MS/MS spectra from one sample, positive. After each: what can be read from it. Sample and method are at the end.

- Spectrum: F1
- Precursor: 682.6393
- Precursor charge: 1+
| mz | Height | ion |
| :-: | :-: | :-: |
| 664.628 | 999 | C42H82NO4+ |
| 666.642 | 616 |  |
| 282.281 | 579 | C18H36NO+ |
| 665.632 | 544 |  |
| 682.639 | 267 | C42H84NO5+ (precursor) |
| 667.646 | 240 |  |
| 646.618 | 207 | C42H80NO3+ |
| 264.270 | 199 | C18H34N+ |
| 300.292 | 179 | C18H38NO2+ |
| 283.284 | 123 |  |
| 648.632 | 112 |  |
| 647.620 | 108 |  |
| 265.254 | 90 | C18H33O+ |
| 424.381 | 64 | C26H50NO3+ |
| 668.650 | 62 |  |
| 628.606 | 55 | C42H78NO2+ |
| 265.274 | 53 |  |
| 252.270 | 50 | C17H34N+ |
| 310.312 | 44 | C20H40NO+ |
| 649.637 | 42 |  |
| 301.295 | 38 |  |
| 630.622 | 34 |  |
| 280.265 | 31 |  |
| 629.612 | 27 |  |
| 616.606 | 25 |  |
| 318.302 | 24 |  |
| 384.387 | 24 |  |
| 266.257 | 22 |  |
Call: Ion formula C42H84NO5+; adduct and structure open. Likely class: Sphingolipids. Confidence 1.00. tR 801 s.

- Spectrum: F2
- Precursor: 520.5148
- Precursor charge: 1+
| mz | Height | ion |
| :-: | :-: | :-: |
| 520.514 | 999 | C34H66NO2+ (precursor) |
| 502.502 | 101 | C34H64NO+ |
| 254.249 | 44 | C16H32NO+ |
| 503.505 | 38 |  |
| 320.297 | 24 | C21H38NO+ |
| 266.285 | 18 | C18H36N+ |
| 236.240 | 16 |  |
| 278.250 | 13 | C18H32NO+ |
| 284.296 | 13 | C18H38NO+ |
| 95.085 | 12 | C7H11+ |
| 255.253 | 10 |  |
| 474.507 | 9 | C33H64N+ |
| 504.508 | 7 |  |
| 109.101 | 7 | C8H13+ |
| 321.301 | 6 |  |
Call: Likely formula C34H67NO3 ([M+H-H2O]+, ion C34H66NO2+). Likely class: Sphingolipids. Confidence 0.97. tR 802 s.

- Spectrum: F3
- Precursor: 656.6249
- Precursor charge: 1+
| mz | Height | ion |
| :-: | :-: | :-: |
| 638.612 | 999 | C40H80NO4+ |
| 639.615 | 497 |  |
| 282.281 | 471 | C18H36NO+ |
| 637.636 | 199 |  |
| 620.602 | 192 | C40H78NO3+ |
| 264.270 | 183 | C18H34N+ |
| 300.291 | 172 | C18H38NO2+ |
| 640.619 | 128 |  |
| 283.284 | 126 |  |
| 656.622 | 120 | C40H82NO5+ (precursor) |
| 621.605 | 107 |  |
| 385.334 | 77 | C23H45O4+ |
| 310.312 | 72 | C20H40NO+ |
| 265.254 | 69 | C18H33O+ |
| 357.302 | 66 | C21H41O4+ |
| 301.296 | 57 |  |
| 623.564 | 53 |  |
| 602.590 | 52 | C40H76NO2+ |
| 265.274 | 51 |  |
| 356.354 | 47 | C22H46NO2+ |
| 252.270 | 43 | C17H34N+ |
| 619.628 | 33 |  |
| 292.302 | 30 |  |
| 318.305 | 30 |  |
| 641.623 | 28 |  |
| 328.323 | 28 |  |
| 624.570 | 28 |  |
| 398.367 | 27 |  |
| 266.259 | 26 |  |
| 603.593 | 26 |  |
| 622.609 | 25 |  |
| 284.286 | 21 |  |
| 590.591 | 20 |  |
Call: Likely formula C40H81NO5 ([M+H]+, ion C40H82NO5+). Confidence 0.94. tR 802 s.

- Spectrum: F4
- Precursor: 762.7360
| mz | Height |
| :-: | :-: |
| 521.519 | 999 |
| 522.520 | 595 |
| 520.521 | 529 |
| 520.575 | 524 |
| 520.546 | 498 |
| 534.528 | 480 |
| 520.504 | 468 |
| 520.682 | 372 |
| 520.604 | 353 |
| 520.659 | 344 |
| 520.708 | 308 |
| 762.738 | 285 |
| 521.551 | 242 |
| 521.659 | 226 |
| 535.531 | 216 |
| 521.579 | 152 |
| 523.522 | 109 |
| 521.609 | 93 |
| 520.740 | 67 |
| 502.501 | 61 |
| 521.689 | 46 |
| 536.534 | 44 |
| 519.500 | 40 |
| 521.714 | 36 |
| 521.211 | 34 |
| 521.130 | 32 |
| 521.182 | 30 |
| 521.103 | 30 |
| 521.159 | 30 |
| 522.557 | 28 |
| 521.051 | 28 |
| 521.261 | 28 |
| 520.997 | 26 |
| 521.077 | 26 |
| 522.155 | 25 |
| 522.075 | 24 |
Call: Not annotated. tR 808 s.

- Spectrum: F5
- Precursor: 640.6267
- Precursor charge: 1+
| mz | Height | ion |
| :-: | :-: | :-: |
| 622.617 | 999 | C40H80NO3+ |
| 623.621 | 533 |  |
| 282.281 | 291 | C18H36NO+ |
| 300.292 | 244 | C18H38NO2+ |
| 640.626 | 190 | C40H82NO4+ (precursor) |
| 264.270 | 187 | C18H34N+ |
| 604.607 | 143 | C40H78NO2+ |
| 624.624 | 134 |  |
| 340.359 | 85 | C22H46NO+ |
| 318.302 | 81 | C18H40NO3+ |
| 605.611 | 68 |  |
| 265.254 | 64 | C18H33O+ |
| 283.284 | 61 |  |
| 257.228 | 46 | C19H29+ |
| 301.294 | 46 |  |
| 274.255 | 45 | C19H32N+ |
| 265.272 | 42 |  |
| 310.312 | 36 |  |
| 328.322 | 27 |  |
| 341.363 | 25 |  |
| 292.301 | 22 |  |
| 625.628 | 22 |  |
| 252.270 | 22 |  |
| 292.265 | 20 |  |
Call: Likely formula C40H81NO4 ([M+H]+, ion C40H82NO4+). Confidence 0.95. tR 809 s.

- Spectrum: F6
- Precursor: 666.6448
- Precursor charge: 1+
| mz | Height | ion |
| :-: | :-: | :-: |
| 652.628 | 999 | C41H82NO4+ |
| 666.644 | 712 | C42H84NO4+ (precursor) |
| 282.281 | 536 | C18H36NO+ |
| 648.633 | 356 | C42H82NO3+ |
| 264.270 | 272 | C18H34N+ |
| 300.292 | 213 | C18H38NO2+ |
| 634.617 | 192 | C41H80NO3+ |
| 649.636 | 173 |  |
| 265.254 | 99 | C18H33O+ |
| 650.645 | 96 |  |
| 310.312 | 64 | C20H40NO+ |
| 616.606 | 53 | C41H78NO2+ |
| 252.270 | 50 | C17H34N+ |
| 630.623 | 46 | C42H80NO2+ |
| 283.285 | 45 |  |
| 370.370 | 33 |  |
| 318.302 | 31 |  |
| 651.650 | 28 |  |
| 292.301 | 26 |  |
| 631.625 | 26 |  |
| 328.322 | 24 |  |
| 301.295 | 23 |  |
| 412.382 | 23 |  |
| 236.239 | 21 |  |
Call: Ion formula C42H84NO4+; adduct and structure open. Confidence 1.00. tR 809 s.

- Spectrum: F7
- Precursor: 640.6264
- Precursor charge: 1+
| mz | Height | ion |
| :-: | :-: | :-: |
| 622.617 | 999 | C40H80NO3+ |
| 623.621 | 496 |  |
| 282.281 | 282 | C18H36NO+ |
| 300.291 | 232 | C18H38NO2+ |
| 264.270 | 197 | C18H34N+ |
| 640.626 | 189 | C40H82NO4+ (precursor) |
| 624.623 | 126 |  |
| 604.606 | 122 | C40H78NO2+ |
| 318.302 | 84 | C18H40NO3+ |
| 340.359 | 83 | C22H46NO+ |
| 265.254 | 64 | C18H33O+ |
| 605.610 | 61 |  |
| 274.254 | 54 | C19H32N+ |
| 283.284 | 54 |  |
| 257.228 | 53 | C19H29+ |
| 301.294 | 52 |  |
| 265.273 | 45 |  |
| 310.313 | 32 |  |
| 252.271 | 25 |  |
| 292.265 | 25 |  |
| 328.324 | 23 |  |
| 341.363 | 23 |  |
| 292.302 | 22 |  |
Call: Likely formula C40H81NO4 ([M+H]+, ion C40H82NO4+). Likely class: Sphingolipids. Confidence 0.95. tR 810 s.

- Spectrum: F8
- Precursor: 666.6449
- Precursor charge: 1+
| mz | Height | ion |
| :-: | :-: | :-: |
| 652.630 | 999 | C41H82NO4+ |
| 282.281 | 537 | C18H36NO+ |
| 666.644 | 475 | C42H84NO4+ (precursor) |
| 634.617 | 258 | C41H80NO3+ |
| 264.270 | 233 | C18H34N+ |
| 300.291 | 211 | C18H38NO2+ |
| 648.633 | 197 | C42H82NO3+ |
| 649.637 | 99 |  |
| 265.254 | 83 | C18H33O+ |
| 650.646 | 77 |  |
| 616.607 | 73 | C41H78NO2+ |
| 310.312 | 57 | C20H40NO+ |
| 370.370 | 51 | C23H48NO2+ |
| 252.270 | 49 | C17H34N+ |
| 283.284 | 30 |  |
| 318.302 | 30 |  |
| 412.382 | 27 |  |
| 630.622 | 24 |  |
| 651.650 | 24 |  |
| 292.301 | 24 |  |
| 604.606 | 23 |  |
| 328.323 | 23 |  |
Call: Ion formula C42H84NO4+; adduct and structure open. Confidence 1.00. tR 811 s.

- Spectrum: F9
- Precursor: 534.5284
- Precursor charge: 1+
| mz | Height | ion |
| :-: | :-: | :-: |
| 534.528 | 999 | C35H68NO2+ (precursor) |
| 520.512 | 72 | C34H66NO2+ |
| 516.517 | 64 | C35H66NO+ |
| 326.307 | 53 | C20H40NO2+ |
| 266.285 | 30 | C18H36N+ |
| 268.265 | 26 | C17H34NO+ |
| 517.521 | 25 |  |
| 284.296 | 21 | C18H38NO+ |
| 308.297 | 16 | C20H38NO+ |
| 254.249 | 16 | C16H32NO+ |
| 320.297 | 16 | C21H38NO+ |
| 292.267 | 14 | C19H34NO+ |
| 95.085 | 9 | C7H11+ |
| 518.522 | 6 |  |
| 250.255 | 6 | C17H32N+ |
| 293.269 | 6 |  |
| 515.506 | 6 |  |
| 109.101 | 6 | C8H13+ |
| 488.520 | 5 | C34H66N+ |
| 502.502 | 5 | C34H64NO+ |
Call: Ion formula C35H68NO2+; adduct and structure open. Likely class: Sphingolipids. Confidence 0.95. tR 811 s.

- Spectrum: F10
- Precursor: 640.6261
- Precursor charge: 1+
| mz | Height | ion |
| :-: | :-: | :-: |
| 622.617 | 999 | C40H80NO3+ |
| 623.620 | 483 |  |
| 282.281 | 288 | C18H36NO+ |
| 300.291 | 220 | C18H38NO2+ |
| 640.625 | 206 | C40H82NO4+ (precursor) |
| 264.270 | 193 | C18H34N+ |
| 604.607 | 122 | C40H78NO2+ |
| 624.623 | 122 |  |
| 340.359 | 89 | C22H46NO+ |
| 318.302 | 77 | C18H40NO3+ |
| 283.284 | 64 |  |
| 257.228 | 63 | C19H29+ |
| 274.254 | 59 | C19H32N+ |
| 605.610 | 57 |  |
| 265.254 | 55 | C18H33O+ |
| 301.294 | 48 |  |
| 265.272 | 43 |  |
| 310.312 | 38 |  |
| 292.265 | 30 |  |
| 328.323 | 29 |  |
| 252.271 | 25 |  |
| 292.301 | 23 |  |
| 341.362 | 23 |  |
| 625.628 | 20 |  |
Call: Likely formula C40H81NO4 ([M+H]+, ion C40H82NO4+). Likely class: Sphingolipids. Confidence 0.95. tR 812 s.

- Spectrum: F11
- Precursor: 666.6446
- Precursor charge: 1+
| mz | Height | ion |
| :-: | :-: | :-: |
| 652.630 | 999 | C41H82NO4+ |
| 282.281 | 533 | C18H36NO+ |
| 666.643 | 390 | C42H84NO4+ (precursor) |
| 650.649 | 329 |  |
| 634.617 | 259 | C41H80NO3+ |
| 264.270 | 256 | C18H34N+ |
| 300.291 | 231 | C18H38NO2+ |
| 651.652 | 161 |  |
| 648.633 | 159 | C42H82NO3+ |
| 265.254 | 90 | C18H33O+ |
| 649.637 | 79 |  |
| 310.312 | 78 | C20H40NO+ |
| 616.606 | 73 | C41H78NO2+ |
| 252.270 | 45 | C17H34N+ |
| 328.323 | 44 | C20H42NO2+ |
| 370.370 | 44 | C23H48NO2+ |
| 632.637 | 42 |  |
| 318.302 | 41 | C18H40NO3+ |
| 292.301 | 36 |  |
| 283.284 | 32 |  |
| 412.382 | 29 |  |
| 301.294 | 23 |  |
| 630.622 | 21 |  |
| 368.391 | 21 |  |
Call: Ion formula C42H84NO4+; adduct and structure open. Confidence 1.00. tR 812 s.

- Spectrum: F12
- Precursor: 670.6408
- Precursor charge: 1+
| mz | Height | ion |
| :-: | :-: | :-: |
| 652.630 | 999 | C41H82NO4+ |
| 653.632 | 665 |  |
| 282.281 | 562 | C18H36NO+ |
| 634.617 | 243 | C41H80NO3+ |
| 264.270 | 240 | C18H34N+ |
| 300.292 | 191 | C18H38NO2+ |
| 654.635 | 170 |  |
| 283.284 | 126 |  |
| 635.620 | 125 |  |
| 670.639 | 123 | C41H84NO5+ (precursor) |
| 651.652 | 95 |  |
| 265.254 | 76 | C18H33O+ |
| 616.607 | 70 | C41H78NO2+ |
| 370.370 | 61 | C23H48NO2+ |
| 265.272 | 50 |  |
| 301.295 | 49 |  |
| 252.270 | 43 | C17H34N+ |
| 617.610 | 32 |  |
| 412.381 | 31 |  |
| 655.638 | 30 |  |
| 636.624 | 29 |  |
| 318.302 | 28 |  |
| 604.607 | 21 |  |
| 310.313 | 21 |  |
Call: Likely formula C41H83NO5 ([M+H]+, ion C41H84NO5+). Confidence 0.97. tR 812 s.
